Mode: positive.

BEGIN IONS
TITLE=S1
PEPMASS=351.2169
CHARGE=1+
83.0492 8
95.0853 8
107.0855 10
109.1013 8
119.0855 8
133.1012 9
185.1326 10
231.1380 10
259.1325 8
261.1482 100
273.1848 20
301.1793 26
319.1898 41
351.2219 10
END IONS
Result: Ion formula C20H31O5+; adduct and structure open. RT = 566 s.
Assigned peaks: m/z 83.0492 C5H7O+ | m/z 95.0853 C7H11+ | m/z 107.0855 C8H11+ | m/z 109.1013 C8H13+ | m/z 119.0855 C9H11+ | m/z 133.1012 C10H13+ | m/z 185.1326 C14H17+ | m/z 231.1380 C15H19O2+ | m/z 261.1482 C16H21O3+ | m/z 273.1848 C18H25O2+ | m/z 301.1793 C19H25O3+ | m/z 319.1898 C19H27O4+

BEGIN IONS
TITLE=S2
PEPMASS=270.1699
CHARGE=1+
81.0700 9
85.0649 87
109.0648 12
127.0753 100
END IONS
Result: Ion formula probably C14H24NO4+. This ion alone may not settle the call. RT = 569 s.
Assigned peaks: m/z 81.0700 C6H9+ | m/z 85.0649 C5H9O+ | m/z 109.0648 C7H9O+ | m/z 127.0753 C7H11O2+

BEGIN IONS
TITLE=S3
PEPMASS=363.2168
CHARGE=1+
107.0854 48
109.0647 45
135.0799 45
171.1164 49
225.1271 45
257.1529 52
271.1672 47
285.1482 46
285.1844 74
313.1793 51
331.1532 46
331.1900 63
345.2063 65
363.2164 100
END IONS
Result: C21H31O5+; most likely C21H30O5 as [M+H]+. No structure assigned. RT = 569 s.
Assigned peaks: m/z 107.0854 C8H11+ | m/z 109.0647 C7H9O+ | m/z 135.0799 C9H11O+ | m/z 171.1164 C13H15+ | m/z 257.1529 C17H21O2+ | m/z 285.1482 C18H21O3+ | m/z 285.1844 C19H25O2+ | m/z 313.1793 C20H25O3+ | m/z 331.1900 C20H27O4+ | m/z 345.2063 C21H29O4+ | m/z 363.2164 C21H31O5+ precursor

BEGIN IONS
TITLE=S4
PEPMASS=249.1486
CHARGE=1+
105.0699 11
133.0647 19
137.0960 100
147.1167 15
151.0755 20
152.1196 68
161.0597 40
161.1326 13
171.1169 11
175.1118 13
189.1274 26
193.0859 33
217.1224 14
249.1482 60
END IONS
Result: Ion formula C15H21O3+; adduct and structure open. RT = 564 s.
Assigned peaks: m/z 105.0699 C8H9+ | m/z 133.0647 C9H9O+ | m/z 137.0960 C9H13O+ | m/z 147.1167 C11H15+ | m/z 151.0755 C9H11O2+ | m/z 161.0597 C10H9O2+ | m/z 161.1326 C12H17+ | m/z 171.1169 C13H15+ | m/z 175.1118 C12H15O+ | m/z 189.1274 C13H17O+ | m/z 193.0859 C11H13O3+ | m/z 217.1224 C14H17O2+ | m/z 249.1482 C15H21O3+ precursor

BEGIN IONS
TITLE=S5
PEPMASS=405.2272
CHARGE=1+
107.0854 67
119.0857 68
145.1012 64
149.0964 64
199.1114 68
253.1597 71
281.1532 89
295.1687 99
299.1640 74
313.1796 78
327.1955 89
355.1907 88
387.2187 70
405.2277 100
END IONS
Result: Ion formula C23H33O6+; adduct and structure open. RT = 561 s.
Assigned peaks: m/z 107.0854 C8H11+ | m/z 119.0857 C9H11+ | m/z 145.1012 C11H13+ | m/z 149.0964 C10H13O+ | m/z 199.1114 C14H15O+ | m/z 295.1687 C20H23O2+ | m/z 299.1640 C19H23O3+ | m/z 313.1796 C20H25O3+ | m/z 327.1955 C21H27O3+ | m/z 355.1907 C22H27O4+ | m/z 405.2277 C23H33O6+ precursor

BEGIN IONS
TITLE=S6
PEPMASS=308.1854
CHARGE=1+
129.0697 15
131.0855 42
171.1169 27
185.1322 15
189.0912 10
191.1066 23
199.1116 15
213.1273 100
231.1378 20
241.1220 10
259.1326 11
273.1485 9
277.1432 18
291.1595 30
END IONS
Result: C17H26NO4+; most likely C17H22O4 as [M+NH4]+. No structure assigned. RT = 570 s.
Assigned peaks: m/z 129.0697 C10H9+ | m/z 131.0855 C10H11+ | m/z 171.1169 C13H15+ | m/z 185.1322 C14H17+ | m/z 189.0912 C12H13O2+ | m/z 191.1066 C12H15O2+ | m/z 199.1116 C14H15O+ | m/z 213.1273 C15H17O+ | m/z 231.1378 C15H19O2+ | m/z 241.1220 C16H17O2+ | m/z 259.1326 C16H19O3+ | m/z 273.1485 C17H21O3+ | m/z 277.1432 C16H21O4+ | m/z 291.1595 C17H23O4+
Structure candidates for C17H22O4 [M+NH4]+, most likely first: C=CCC1(C(=O)OC)C(C)CC2OC(=O)C3=C2C1CCC3 0.07 | COC(=O)C1(C)CCCC2(C)C3=C(C=CC12)COC(=O)C3 0.05 | not listed 0.88

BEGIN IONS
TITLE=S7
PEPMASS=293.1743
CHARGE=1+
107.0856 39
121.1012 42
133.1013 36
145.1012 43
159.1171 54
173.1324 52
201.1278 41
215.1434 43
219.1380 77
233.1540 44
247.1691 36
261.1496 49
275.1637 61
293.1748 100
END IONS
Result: Ion formula C17H25O4+; adduct and structure open. RT = 562 s.
Assigned peaks: m/z 107.0856 C8H11+ | m/z 121.1012 C9H13+ | m/z 133.1013 C10H13+ | m/z 145.1012 C11H13+ | m/z 159.1171 C12H15+ | m/z 173.1324 C13H17+ | m/z 201.1278 C14H17O+ | m/z 215.1434 C15H19O+ | m/z 219.1380 C14H19O2+ | m/z 233.1540 C15H21O2+ | m/z 247.1691 C16H23O2+ | m/z 275.1637 C17H23O3+ | m/z 293.1748 C17H25O4+ precursor

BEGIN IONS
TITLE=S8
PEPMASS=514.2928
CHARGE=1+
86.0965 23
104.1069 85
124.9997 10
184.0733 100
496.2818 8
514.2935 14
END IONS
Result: [M+H]+ of LPC 18:5, C26H44NO7P (rule-based lipid annotation). Double-bond position and branching are not determined. RT = 562 s.
Assigned peaks: m/z 86.0965 C5H12N+ | m/z 104.1069 C5H14NO+ | m/z 124.9997 C2H6O4P+ | m/z 184.0733 C5H15NO4P+ | m/z 496.2818 C26H43NO6P+ | m/z 514.2935 C26H45NO7P+ precursor

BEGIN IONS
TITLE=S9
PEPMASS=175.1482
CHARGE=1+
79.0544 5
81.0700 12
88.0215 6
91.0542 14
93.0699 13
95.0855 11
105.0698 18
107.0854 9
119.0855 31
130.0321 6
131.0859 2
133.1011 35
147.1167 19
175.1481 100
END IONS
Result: Ion formula C13H19+; adduct and structure open. RT = 561 s.
Assigned peaks: m/z 79.0544 C6H7+ | m/z 81.0700 C6H9+ | m/z 91.0542 C7H7+ | m/z 93.0699 C7H9+ | m/z 95.0855 C7H11+ | m/z 105.0698 C8H9+ | m/z 107.0854 C8H11+ | m/z 119.0855 C9H11+ | m/z 131.0859 C10H11+ | m/z 133.1011 C10H13+ | m/z 147.1167 C11H15+ | m/z 175.1481 C13H19+ precursor
Structure candidates for C13H20O [M+H-H2O]+, most likely first: 2,5,5-trimethyl-1,3,6,7-tetrahydronaphthalen-2-ol, CC1(O)CC=C2C(=CCCC2(C)C)C1 0.12 | CC1=CC2=CC(O)CC(C)(C)C2CC1 (in silico) 0.03 | not listed 0.85

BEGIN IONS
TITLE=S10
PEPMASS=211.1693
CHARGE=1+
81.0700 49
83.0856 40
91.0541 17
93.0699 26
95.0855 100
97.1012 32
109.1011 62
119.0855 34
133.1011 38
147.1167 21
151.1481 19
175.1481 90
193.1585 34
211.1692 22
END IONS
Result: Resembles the [M+H-H2O]+ spectrum of 3-hydroxylauric acid (CCCCCCCCCC(O)CC(=O)O, m/z 199.1693); the precursor differs by +C. Ion formula C13H23O2+. Treat the relationship as a lead only. RT = 561 s.
Assigned peaks: m/z 81.0700 C6H9+ | m/z 83.0856 C6H11+ | m/z 91.0541 C7H7+ | m/z 93.0699 C7H9+ | m/z 95.0855 C7H11+ | m/z 97.1012 C7H13+ | m/z 109.1011 C8H13+ | m/z 133.1011 C10H13+ | m/z 147.1167 C11H15+ | m/z 151.1481 C11H19+ | m/z 175.1481 C13H19+ | m/z 193.1585 C13H21O+ | m/z 211.1692 C13H23O2+ precursor

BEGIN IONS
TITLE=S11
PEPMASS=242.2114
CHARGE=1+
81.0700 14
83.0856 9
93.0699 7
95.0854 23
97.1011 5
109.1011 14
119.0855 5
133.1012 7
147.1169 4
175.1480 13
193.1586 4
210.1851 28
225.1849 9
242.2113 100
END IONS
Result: Ion formula C14H28NO2+; adduct and structure open. RT = 561 s.
Assigned peaks: m/z 81.0700 C6H9+ | m/z 83.0856 C6H11+ | m/z 93.0699 C7H9+ | m/z 95.0854 C7H11+ | m/z 97.1011 C7H13+ | m/z 109.1011 C8H13+ | m/z 119.0855 C9H11+ | m/z 133.1012 C10H13+ | m/z 147.1169 C11H15+ | m/z 175.1480 C13H19+ | m/z 193.1586 C13H21O+ | m/z 210.1851 C13H24NO+ | m/z 225.1849 C14H25O2+ | m/z 242.2113 C14H28NO2+ precursor

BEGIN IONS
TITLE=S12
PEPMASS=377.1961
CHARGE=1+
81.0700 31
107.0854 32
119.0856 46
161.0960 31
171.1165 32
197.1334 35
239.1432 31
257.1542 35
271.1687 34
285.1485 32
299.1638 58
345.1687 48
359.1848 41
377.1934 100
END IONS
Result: Not annotated. RT = 567 s

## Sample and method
Source given for the study: environmental samples
Mass spectrometer: Q Exactive
Material: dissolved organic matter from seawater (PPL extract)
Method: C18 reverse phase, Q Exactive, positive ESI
Extract: solid phase extraction (PPL), methanol
Study: Lab ETNP 2017 and 2018
Repository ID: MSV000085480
